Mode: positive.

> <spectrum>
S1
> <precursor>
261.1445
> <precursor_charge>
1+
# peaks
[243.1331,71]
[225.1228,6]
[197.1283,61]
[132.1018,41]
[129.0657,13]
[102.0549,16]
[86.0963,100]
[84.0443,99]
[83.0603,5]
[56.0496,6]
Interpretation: Ion C11H21N2O5+, likely [M+H]+ of C11H20N2O5; structure open. Likely class: Carboxylic acids and derivatives. Confidence 1.00. Eluted at 142 s.
Peak assignments: m/z 56.0496 C3H6N+ | m/z 83.0603 C4H7N2+ | m/z 84.0443 C4H6NO+ | m/z 86.0963 C5H12N+ | m/z 102.0549 C4H8NO2+ | m/z 129.0657 C5H9N2O2+ | m/z 132.1018 C6H14NO2+ | m/z 197.1283 C10H17N2O2+ (CH2O2 + H2O lost) | m/z 225.1228 C11H17N2O3+ (2 H2O lost) | m/z 243.1331 C11H19N2O4+ (H2O lost)
Possible structures for C11H20N2O5 [M+H]+ (probability): glutamylisoleucine, CCC(C)C(NC(=O)C(N)CCC(=O)O)C(=O)O (43%) | Glu-Leu, CC(C)CC(NC(=O)C(N)CCC(=O)O)C(=O)O (3%) | gamma-Glu-Ile, CCC(C)C(NC(=O)CCC(N)C(=O)O)C(=O)O (3%) | something else (51%)

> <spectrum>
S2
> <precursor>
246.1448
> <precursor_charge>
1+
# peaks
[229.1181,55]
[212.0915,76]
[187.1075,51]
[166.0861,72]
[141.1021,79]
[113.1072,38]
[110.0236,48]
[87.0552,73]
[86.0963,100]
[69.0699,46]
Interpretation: Ion C10H20N3O4+, likely [M+H]+ of C10H19N3O4; structure open. Likely class: Carboxylic acids and derivatives. Confidence 1.00. Eluted at 142 s.
Peak assignments: m/z 69.0699 C5H9+ | m/z 86.0963 C5H12N+ | m/z 87.0552 C3H7N2O+ | m/z 110.0236 C5H4NO2+ | m/z 113.1072 C6H13N2+ | m/z 141.1021 C7H13N2O+ | m/z 166.0861 C9H12NO2+ (CH8N2O2 lost) | m/z 187.1075 C8H15N2O3+ (C2H5NO lost) | m/z 229.1181 C10H17N2O4+ (NH3 lost)
Possible structures for C10H19N3O4 [M+H]+ (probability): Asparaginyl-Isoleucine, CCC(C)C(NC(=O)C(N)CC(N)=O)C(=O)O (18%) | Asn-Leu, CC(C)CC(NC(=O)C(N)CC(N)=O)C(=O)O (4%) | something else (78%)

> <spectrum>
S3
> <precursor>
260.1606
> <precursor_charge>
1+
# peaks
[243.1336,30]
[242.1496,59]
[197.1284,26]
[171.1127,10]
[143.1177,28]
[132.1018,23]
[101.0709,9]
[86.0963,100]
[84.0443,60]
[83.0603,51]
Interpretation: Ion C11H22N3O4+, likely [M+H]+ of C11H21N3O4; structure open. Likely class: Carboxylic acids and derivatives. Confidence 1.00. Eluted at 141 s.
Peak assignments: m/z 83.0603 C4H7N2+ | m/z 84.0443 C4H6NO+ | m/z 86.0963 C5H12N+ | m/z 101.0709 C4H9N2O+ | m/z 132.1018 C6H14NO2+ | m/z 143.1177 C7H15N2O+ | m/z 171.1127 C8H15N2O2+ (C3H7NO2 lost) | m/z 197.1284 C10H17N2O2+ (CH5NO2 lost) | m/z 242.1496 C11H20N3O3+ (H2O lost) | m/z 243.1336 C11H19N2O4+ (NH3 lost)
Possible structures for C11H21N3O4 [M+H]+ (probability): Gln-Ile, CCC(C)C(NC(=O)C(N)CCC(N)=O)C(=O)O (13%) | Gln-Leu, CC(C)CC(NC(=O)C(N)CCC(N)=O)C(=O)O (4%) | something else (83%)

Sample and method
Organism: Mus musculus
Instrument: Q Exactive
Study: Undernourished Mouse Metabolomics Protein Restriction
